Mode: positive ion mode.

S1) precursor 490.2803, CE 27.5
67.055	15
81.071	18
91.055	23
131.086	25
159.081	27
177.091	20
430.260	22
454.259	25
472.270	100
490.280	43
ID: Ion formula C27H40NO7+; adduct and structure open.
Fragment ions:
- 67.055: C5H7+
- 81.071: C6H9+
- 91.055: C7H7+
- 131.086: C10H11+
- 159.081: C11H11O+
- 177.091: C11H13O2+
- 430.260: C25H36NO5+
- 454.259: C27H36NO5+
- 472.270: C27H38NO6+
- 490.280: C27H40NO7+ precursor

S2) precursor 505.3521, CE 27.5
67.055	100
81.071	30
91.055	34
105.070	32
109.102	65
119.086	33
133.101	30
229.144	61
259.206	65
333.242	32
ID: Ion formula C30H49O6+; adduct and structure open.
Fragment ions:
- 67.055: C5H7+
- 81.071: C6H9+
- 91.055: C7H7+
- 105.070: C8H9+
- 109.102: C8H13+
- 119.086: C9H11+
- 133.101: C10H13+
- 229.144: C12H21O4+
- 259.206: C18H27O+

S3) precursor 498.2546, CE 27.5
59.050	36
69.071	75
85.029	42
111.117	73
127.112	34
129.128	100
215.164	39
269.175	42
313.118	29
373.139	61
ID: C21H40NO12+; most likely C21H36O12 as [M+NH4]+. No structure assigned.
Fragment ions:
- 59.050: C3H7O+
- 69.071: C5H9+
- 85.029: C4H5O2+
- 111.117: C8H15+
- 127.112: C8H15O+
- 129.128: C8H17O+
- 215.164: C12H23O3+
- 269.175: C15H25O4+

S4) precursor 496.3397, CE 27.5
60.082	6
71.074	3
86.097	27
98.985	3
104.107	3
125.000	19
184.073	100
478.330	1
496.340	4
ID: Level 3: LPC 16:0 | C24H50NO7P | [M+H]+.
Fragment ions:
- 60.082: C3H10N+
- 86.097: C5H12N+
- 125.000: C2H6O4P+
- 184.073: C5H15NO4P+
- 496.340: C24H51NO7P+ precursor

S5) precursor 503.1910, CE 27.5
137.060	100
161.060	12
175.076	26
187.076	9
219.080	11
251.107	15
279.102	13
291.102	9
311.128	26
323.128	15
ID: Level 2: Dehydrodiconiferyl alcohol 4-O-beta-D-glucopyranoside | C26H32O11 | [M+H-H2O]+ | COc1cc(C2Oc3c(OC)cc(C=CCO)cc3C2CO)ccc1OC1OC(CO)C(O)C(O)C1O A positional isomer or stereoisomer could give the same spectrum. Belongs to 2-arylbenzofuran flavonoids.
Fragment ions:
- 137.060: C8H9O2+
- 161.060: C10H9O2+
- 175.076: C11H11O2+
- 187.076: C12H11O2+
- 219.080: C16H11O+
- 251.107: C17H15O2+
- 279.102: C18H15O3+
- 291.102: C19H15O3+
- 311.128: C19H19O4+

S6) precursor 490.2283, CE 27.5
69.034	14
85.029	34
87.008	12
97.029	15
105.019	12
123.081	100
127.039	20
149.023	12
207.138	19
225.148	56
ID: C22H36NO11+; most likely C22H32O11 as [M+NH4]+. No structure assigned.
Fragment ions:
- 69.034: C4H5O+
- 85.029: C4H5O2+
- 87.008: C3H3O3+
- 97.029: C5H5O2+
- 105.019: C3H5O4+
- 123.081: C8H11O+
- 127.039: C6H7O3+
- 149.023: C8H5O3+
- 207.138: C13H19O2+
- 225.148: C13H21O3+

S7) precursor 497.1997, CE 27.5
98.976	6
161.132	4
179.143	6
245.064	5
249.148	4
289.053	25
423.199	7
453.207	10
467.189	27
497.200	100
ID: C22H34NaO11+; most likely C22H34O11 as [M+Na]+. No structure assigned.
Fragment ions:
- 161.132: C12H17+
- 179.143: C12H19O+
- 245.064: C8H14NaO7+
- 249.148: C13H22NaO3+
- 289.053: C9H14NaO9+
- 423.199: C20H32NaO8+
- 467.189: C21H32NaO10+
- 497.200: C22H34NaO11+ precursor

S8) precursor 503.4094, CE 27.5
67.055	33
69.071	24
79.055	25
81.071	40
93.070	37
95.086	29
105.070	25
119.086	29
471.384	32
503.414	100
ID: Ion formula C32H55O4+; adduct and structure open.
Fragment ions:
- 67.055: C5H7+
- 69.071: C5H9+
- 79.055: C6H7+
- 81.071: C6H9+
- 93.070: C7H9+
- 95.086: C7H11+
- 105.070: C8H9+
- 119.086: C9H11+
- 471.384: C31H51O3+
- 503.414: C32H55O4+ precursor

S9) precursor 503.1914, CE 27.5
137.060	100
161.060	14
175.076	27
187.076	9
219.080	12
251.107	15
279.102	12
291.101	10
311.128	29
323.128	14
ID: C26H32O11, seen as [M+H-H2O]+. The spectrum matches Dehydrodiconiferyl alcohol 4-O-beta-D-glucopyranoside, COc1cc(C2Oc3c(OC)cc(C=CCO)cc3C2CO)ccc1OC1OC(CO)C(O)C(O)C1O (MSI level 2). No standard was run, so an isomer is possible.
Fragment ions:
- 137.060: C8H9O2+
- 161.060: C10H9O2+
- 175.076: C11H11O2+
- 187.076: C12H11O2+
- 219.080: C16H11O+
- 251.107: C17H15O2+
- 279.102: C18H15O3+
- 311.128: C19H19O4+

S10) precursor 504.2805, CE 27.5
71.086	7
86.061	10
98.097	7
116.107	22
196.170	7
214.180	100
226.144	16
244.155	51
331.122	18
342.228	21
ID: Tentative composition C24H42NO10+.
Fragment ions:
- 71.086: C5H11+
- 86.061: C4H8NO+
- 98.097: C6H12N+
- 116.107: C6H14NO+
- 196.170: C12H22NO+
- 214.180: C12H24NO2+
- 226.144: C12H20NO3+
- 244.155: C12H22NO4+
- 342.228: C18H32NO5+

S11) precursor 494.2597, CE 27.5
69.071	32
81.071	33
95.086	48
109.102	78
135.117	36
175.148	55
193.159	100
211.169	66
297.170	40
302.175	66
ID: C22H40NO11+; most likely C22H36O11 as [M+NH4]+. No structure assigned.
Fragment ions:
- 69.071: C5H9+
- 81.071: C6H9+
- 95.086: C7H11+
- 109.102: C8H13+
- 135.117: C10H15+
- 175.148: C13H19+
- 193.159: C13H21O+
- 211.169: C13H23O2+
- 297.170: C16H25O5+

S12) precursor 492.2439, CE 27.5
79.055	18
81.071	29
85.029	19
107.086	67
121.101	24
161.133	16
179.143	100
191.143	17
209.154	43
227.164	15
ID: C22H38NO11+; most likely C22H34O11 as [M+NH4]+. No structure assigned.
Fragment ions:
- 79.055: C6H7+
- 81.071: C6H9+
- 85.029: C4H5O2+
- 107.086: C8H11+
- 121.101: C9H13+
- 161.133: C12H17+
- 179.143: C12H19O+
- 191.143: C13H19O+
- 209.154: C13H21O2+
- 227.164: C13H23O3+

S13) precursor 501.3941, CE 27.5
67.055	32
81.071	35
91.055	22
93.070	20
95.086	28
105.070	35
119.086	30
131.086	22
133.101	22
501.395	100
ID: Ion formula C32H53O4+; adduct and structure open.
Fragment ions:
- 67.055: C5H7+
- 81.071: C6H9+
- 91.055: C7H7+
- 93.070: C7H9+
- 95.086: C7H11+
- 105.070: C8H9+
- 119.086: C9H11+
- 131.086: C10H11+
- 133.101: C10H13+
- 501.395: C32H53O4+ precursor

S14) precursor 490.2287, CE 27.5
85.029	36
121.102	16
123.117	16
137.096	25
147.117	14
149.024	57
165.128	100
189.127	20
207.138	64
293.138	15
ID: C22H36NO11+; most likely C22H32O11 as [M+NH4]+. No structure assigned.
Fragment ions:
- 85.029: C4H5O2+
- 121.102: C9H13+
- 123.117: C9H15+
- 137.096: C9H13O+
- 147.117: C11H15+
- 149.024: C8H5O3+
- 165.128: C11H17O+
- 189.127: C13H17O+
- 207.138: C13H19O2+

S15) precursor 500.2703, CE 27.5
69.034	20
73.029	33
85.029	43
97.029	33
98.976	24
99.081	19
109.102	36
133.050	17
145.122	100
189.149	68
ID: C21H42NO12+; most likely C21H38O12 as [M+NH4]+. No structure assigned.
Fragment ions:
- 69.034: C4H5O+
- 73.029: C3H5O2+
- 85.029: C4H5O2+
- 97.029: C5H5O2+
- 99.081: C6H11O+
- 109.102: C8H13+
- 133.050: C5H9O4+
- 145.122: C8H17O2+
- 189.149: C10H21O3+

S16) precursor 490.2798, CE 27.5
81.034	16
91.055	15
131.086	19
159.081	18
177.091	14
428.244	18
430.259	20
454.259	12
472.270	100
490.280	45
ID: Ion formula C27H40NO7+; adduct and structure open.
Fragment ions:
- 81.034: C5H5O+
- 91.055: C7H7+
- 131.086: C10H11+
- 159.081: C11H11O+
- 177.091: C11H13O2+
- 428.244: C25H34NO5+
- 430.259: C25H36NO5+
- 472.270: C27H38NO6+
- 490.280: C27H40NO7+ precursor

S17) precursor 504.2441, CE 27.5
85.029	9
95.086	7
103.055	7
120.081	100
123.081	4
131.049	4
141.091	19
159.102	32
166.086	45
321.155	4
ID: The ion is best explained as C23H38NO11+.
Fragment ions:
- 85.029: C4H5O2+
- 95.086: C7H11+
- 103.055: C8H7+
- 123.081: C8H11O+
- 141.091: C8H13O2+
- 159.102: C8H15O3+
- 166.086: C9H12NO2+

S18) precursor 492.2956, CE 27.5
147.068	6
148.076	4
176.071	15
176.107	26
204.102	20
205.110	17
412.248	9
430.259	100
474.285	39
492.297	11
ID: Ion formula C27H42NO7+; adduct and structure open.
Fragment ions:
- 176.071: C10H10NO2+
- 176.107: C11H14NO+
- 204.102: C12H14NO2+
- 205.110: C12H15NO2+•
- 412.248: C25H34NO4+
- 430.259: C25H36NO5+
- 474.285: C27H40NO6+
- 492.297: C27H42NO7+ precursor

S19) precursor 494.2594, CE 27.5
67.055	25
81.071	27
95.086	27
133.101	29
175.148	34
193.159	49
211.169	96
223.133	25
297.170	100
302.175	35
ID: Ion formula C22H40NO11+; adduct and structure open.
Fragment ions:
- 67.055: C5H7+
- 81.071: C6H9+
- 95.086: C7H11+
- 133.101: C10H13+
- 175.148: C13H19+
- 193.159: C13H21O+
- 211.169: C13H23O2+
- 223.133: C13H19O3+
- 297.170: C16H25O5+

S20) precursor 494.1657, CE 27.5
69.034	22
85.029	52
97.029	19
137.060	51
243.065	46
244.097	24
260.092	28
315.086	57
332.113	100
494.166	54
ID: Tentative composition C23H28NO11+.
Fragment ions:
- 69.034: C4H5O+
- 85.029: C4H5O2+
- 97.029: C5H5O2+
- 137.060: C8H9O2+
- 243.065: C14H11O4+
- 244.097: C14H14NO3+
- 260.092: C14H14NO4+
- 315.086: C17H15O6+
- 332.113: C17H18NO6+
- 494.166: C23H28NO11+ precursor

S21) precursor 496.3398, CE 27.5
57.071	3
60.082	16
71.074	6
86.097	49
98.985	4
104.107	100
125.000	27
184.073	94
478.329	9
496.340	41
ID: LPC 16:0, C24H50NO7P, [M+H]+; lysophosphatidylcholine by its class-specific fragments.
Fragment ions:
- 60.082: C3H10N+
- 86.097: C5H12N+
- 104.107: C5H14NO+
- 125.000: C2H6O4P+
- 184.073: C5H15NO4P+
- 478.329: C24H49NO6P+
- 496.340: C24H51NO7P+ precursor

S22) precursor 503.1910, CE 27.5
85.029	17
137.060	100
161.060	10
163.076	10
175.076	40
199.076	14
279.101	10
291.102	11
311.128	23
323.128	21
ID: Ion formula C26H31O10+; adduct and structure open. Class: 2-arylbenzofuran flavonoids.
Fragment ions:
- 85.029: C4H5O2+
- 137.060: C8H9O2+
- 161.060: C10H9O2+
- 163.076: C10H11O2+
- 175.076: C11H11O2+
- 199.076: C13H11O2+
- 291.102: C19H15O3+
- 311.128: C19H19O4+

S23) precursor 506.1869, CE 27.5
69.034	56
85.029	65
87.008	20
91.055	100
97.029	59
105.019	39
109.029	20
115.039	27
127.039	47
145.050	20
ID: C21H32NO13+; most likely C21H28O13 as [M+NH4]+. No structure assigned.
Fragment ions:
- 69.034: C4H5O+
- 85.029: C4H5O2+
- 87.008: C3H3O3+
- 91.055: C7H7+
- 97.029: C5H5O2+
- 105.019: C3H5O4+
- 109.029: C6H5O2+
- 115.039: C5H7O3+
- 127.039: C6H7O3+
- 145.050: C6H9O4+

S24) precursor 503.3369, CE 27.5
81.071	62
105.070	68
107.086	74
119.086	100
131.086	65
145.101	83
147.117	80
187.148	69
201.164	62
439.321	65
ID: Ion formula C30H47O6+; adduct and structure open.
Fragment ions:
- 81.071: C6H9+
- 105.070: C8H9+
- 107.086: C8H11+
- 119.086: C9H11+
- 131.086: C10H11+
- 145.101: C11H13+
- 147.117: C11H15+
- 187.148: C14H19+
- 201.164: C15H21+
- 439.321: C29H43O3+

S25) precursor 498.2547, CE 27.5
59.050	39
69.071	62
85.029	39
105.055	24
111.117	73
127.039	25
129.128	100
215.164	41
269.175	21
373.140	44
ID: C21H40NO12+; most likely C21H36O12 as [M+NH4]+. No structure assigned.
Fragment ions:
- 59.050: C3H7O+
- 69.071: C5H9+
- 85.029: C4H5O2+
- 105.055: C4H9O3+
- 111.117: C8H15+
- 127.039: C6H7O3+
- 129.128: C8H17O+
- 215.164: C12H23O3+
- 269.175: C15H25O4+

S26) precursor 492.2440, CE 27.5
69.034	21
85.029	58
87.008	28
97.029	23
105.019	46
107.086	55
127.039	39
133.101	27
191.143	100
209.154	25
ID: C22H38NO11+; most likely C22H34O11 as [M+NH4]+. No structure assigned.
Fragment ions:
- 69.034: C4H5O+
- 85.029: C4H5O2+
- 87.008: C3H3O3+
- 97.029: C5H5O2+
- 105.019: C3H5O4+
- 107.086: C8H11+
- 127.039: C6H7O3+
- 133.101: C10H13+
- 191.143: C13H19O+
- 209.154: C13H21O2+

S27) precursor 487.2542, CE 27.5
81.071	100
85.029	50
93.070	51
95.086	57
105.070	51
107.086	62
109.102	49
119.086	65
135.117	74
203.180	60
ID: Ion formula C24H39O10+; adduct and structure open.
Fragment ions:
- 81.071: C6H9+
- 85.029: C4H5O2+
- 93.070: C7H9+
- 95.086: C7H11+
- 105.070: C8H9+
- 107.086: C8H11+
- 109.102: C8H13+
- 119.086: C9H11+
- 135.117: C10H15+
- 203.180: C15H23+

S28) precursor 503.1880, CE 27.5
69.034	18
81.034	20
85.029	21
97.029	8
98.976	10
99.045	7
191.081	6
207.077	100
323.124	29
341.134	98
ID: C21H31N2O12+; most likely C21H30N2O12 as [M+H]+. No structure assigned.
Fragment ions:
- 69.034: C4H5O+
- 81.034: C5H5O+
- 85.029: C4H5O2+
- 97.029: C5H5O2+
- 99.045: C5H7O2+
- 191.081: C10H11N2O2+
- 207.077: C10H11N2O3+
- 341.134: C15H21N2O7+

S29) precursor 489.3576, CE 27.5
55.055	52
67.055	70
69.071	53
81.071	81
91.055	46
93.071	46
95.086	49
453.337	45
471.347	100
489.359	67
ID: Ion formula C30H49O5+; adduct and structure open.
Fragment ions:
- 55.055: C4H7+
- 67.055: C5H7+
- 69.071: C5H9+
- 81.071: C6H9+
- 91.055: C7H7+
- 93.071: C7H9+
- 95.086: C7H11+
- 453.337: C30H45O3+
- 471.347: C30H47O4+
- 489.359: C30H49O5+ precursor

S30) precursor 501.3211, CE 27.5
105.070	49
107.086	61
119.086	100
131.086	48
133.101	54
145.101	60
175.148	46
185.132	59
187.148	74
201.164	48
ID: Level 3: related to the [M+H]+ ion of ilexgeninA, CC1CCC2(C(=O)O)CCC3(C)C(=CCC4C5(C)CCC(O)C(C)(C(=O)O)C5CCC43C)C2C1(C)O, with -H2 (-2.0157 Da). That gives C30H44O6 ([M+H]+). The scaffold is a hypothesis.
Fragment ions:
- 105.070: C8H9+
- 107.086: C8H11+
- 119.086: C9H11+
- 131.086: C10H11+
- 133.101: C10H13+
- 145.101: C11H13+
- 175.148: C13H19+
- 185.132: C14H17+
- 187.148: C14H19+
- 201.164: C15H21+

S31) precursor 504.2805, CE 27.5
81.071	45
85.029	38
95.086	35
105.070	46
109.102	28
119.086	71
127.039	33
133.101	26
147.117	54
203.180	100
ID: C24H42NO10+; most likely C24H38O10 as [M+NH4]+. No structure assigned. Class: Prenol lipids.
Fragment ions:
- 81.071: C6H9+
- 85.029: C4H5O2+
- 95.086: C7H11+
- 105.070: C8H9+
- 109.102: C8H13+
- 119.086: C9H11+
- 127.039: C6H7O3+
- 133.101: C10H13+
- 147.117: C11H15+
- 203.180: C15H23+

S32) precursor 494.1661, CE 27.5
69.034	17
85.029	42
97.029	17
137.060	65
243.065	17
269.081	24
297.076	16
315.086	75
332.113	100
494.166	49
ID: Tentative composition C23H28NO11+.
Fragment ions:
- 69.034: C4H5O+
- 85.029: C4H5O2+
- 97.029: C5H5O2+
- 137.060: C8H9O2+
- 243.065: C14H11O4+
- 269.081: C16H13O4+
- 315.086: C17H15O6+
- 332.113: C17H18NO6+
- 494.166: C23H28NO11+ precursor

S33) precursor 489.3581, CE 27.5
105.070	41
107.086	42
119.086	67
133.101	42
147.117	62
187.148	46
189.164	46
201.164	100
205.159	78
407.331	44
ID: [M+H]+ of C30H48O5: euscaphic acid, CC1CCC2(C(=O)O)CCC3(C)C(=CCC4C5(C)CC(O)C(O)C(C)(C)C5CCC43C)C2C1(C)O, or an isomer much like it. Class: Prenol lipids.
Fragment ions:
- 105.070: C8H9+
- 107.086: C8H11+
- 119.086: C9H11+
- 133.101: C10H13+
- 147.117: C11H15+
- 187.148: C14H19+
- 189.164: C14H21+
- 201.164: C15H21+
- 205.159: C14H21O+
- 407.331: C29H43O+
Possible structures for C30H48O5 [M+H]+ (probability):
- euscaphic acid, CC1CCC2(C(=O)O)CCC3(C)C(=CCC4C5(C)CC(O)C(O)C(C)(C)C5CCC43C)C2C1(C)O (48%)
- arjunic acid, CC1(C)CCC2(C(=O)O)CCC3(C)C(=CCC4C5(C)CC(O)C(O)C(C)(C)C5CCC43C)C2C1O (7%)
- CC(C(=O)O)C1(O)CCC2C3=CCC4C5(C)CC(O)C(O)C(C)(C)C5CCC4(C)C3(C)CCC21C (4%)
- CC1(C)CCC2(C(=O)O)CCC3(C)C(=CCC4C5(C)CC(O)C(O)C(C)(C)C5CCC43C)C2(O)C1 (4%)
- something else (37%)

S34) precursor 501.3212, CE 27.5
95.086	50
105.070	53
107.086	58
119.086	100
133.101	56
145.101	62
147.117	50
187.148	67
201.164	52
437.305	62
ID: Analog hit: ilexgeninA | CC1CCC2(C(=O)O)CCC3(C)C(=CCC4C5(C)CCC(O)C(C)(C(=O)O)C5CCC43C)C2C1(C)O | [M+H]+ | delta -2.0157 | -H2. Formula C30H44O6, [M+H]+. The scaffold is a hypothesis.
Fragment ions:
- 95.086: C7H11+
- 105.070: C8H9+
- 107.086: C8H11+
- 119.086: C9H11+
- 133.101: C10H13+
- 145.101: C11H13+
- 147.117: C11H15+
- 187.148: C14H19+
- 201.164: C15H21+
- 437.305: C29H41O3+

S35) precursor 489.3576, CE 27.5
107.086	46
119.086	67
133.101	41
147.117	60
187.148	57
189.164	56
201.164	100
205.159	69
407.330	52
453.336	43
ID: [M+H]+ of C30H48O5: euscaphic acid, CC1CCC2(C(=O)O)CCC3(C)C(=CCC4C5(C)CC(O)C(O)C(C)(C)C5CCC43C)C2C1(C)O, or an isomer much like it. Class: Prenol lipids.
Fragment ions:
- 107.086: C8H11+
- 119.086: C9H11+
- 133.101: C10H13+
- 147.117: C11H15+
- 187.148: C14H19+
- 189.164: C14H21+
- 201.164: C15H21+
- 205.159: C14H21O+
Possible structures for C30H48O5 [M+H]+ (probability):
- euscaphic acid, CC1CCC2(C(=O)O)CCC3(C)C(=CCC4C5(C)CC(O)C(O)C(C)(C)C5CCC43C)C2C1(C)O (48%)
- arjunic acid, CC1(C)CCC2(C(=O)O)CCC3(C)C(=CCC4C5(C)CC(O)C(O)C(C)(C)C5CCC43C)C2C1O (7%)
- CC(C(=O)O)C1(O)CCC2C3=CCC4C5(C)CC(O)C(O)C(C)(C)C5CCC4(C)C3(C)CCC21C (4%)
- CC1(C)CCC2(C(=O)O)CCC3(C)C(=CCC4C5(C)CC(O)C(O)C(C)(C)C5CCC43C)C2(O)C1 (4%)
- something else (37%)

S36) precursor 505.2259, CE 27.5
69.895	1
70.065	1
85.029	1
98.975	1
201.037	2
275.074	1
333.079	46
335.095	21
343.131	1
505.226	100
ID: C21H38NaO12+; most likely C21H38O12 as [M+Na]+. No structure assigned. Class: Fatty Acyls.
Fragment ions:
- 333.079: C11H18NaO10+
- 335.095: C11H20NaO10+
- 505.226: C21H38NaO12+ precursor

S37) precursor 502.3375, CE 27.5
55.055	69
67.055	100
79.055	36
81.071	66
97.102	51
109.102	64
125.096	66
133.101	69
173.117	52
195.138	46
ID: C26H48NO8+; most likely C26H44O8 as [M+NH4]+. No structure assigned.
Fragment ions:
- 55.055: C4H7+
- 67.055: C5H7+
- 79.055: C6H7+
- 81.071: C6H9+
- 97.102: C7H13+
- 109.102: C8H13+
- 125.096: C8H13O+
- 133.101: C10H13+
- 173.117: C9H17O3+
- 195.138: C12H19O2+

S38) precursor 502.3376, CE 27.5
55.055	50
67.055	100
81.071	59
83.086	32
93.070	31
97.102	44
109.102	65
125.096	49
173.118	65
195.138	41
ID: C26H48NO8+; most likely C26H44O8 as [M+NH4]+. No structure assigned.
Fragment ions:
- 55.055: C4H7+
- 67.055: C5H7+
- 81.071: C6H9+
- 83.086: C6H11+
- 93.070: C7H9+
- 97.102: C7H13+
- 109.102: C8H13+
- 125.096: C8H13O+
- 173.118: C9H17O3+
- 195.138: C12H19O2+

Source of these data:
Source given for the study: Boehmeria nivea
Instrument: Q Exactive
Title: Reference metabolome of Boehmeria nivea, several tissues, redundant spectra removed
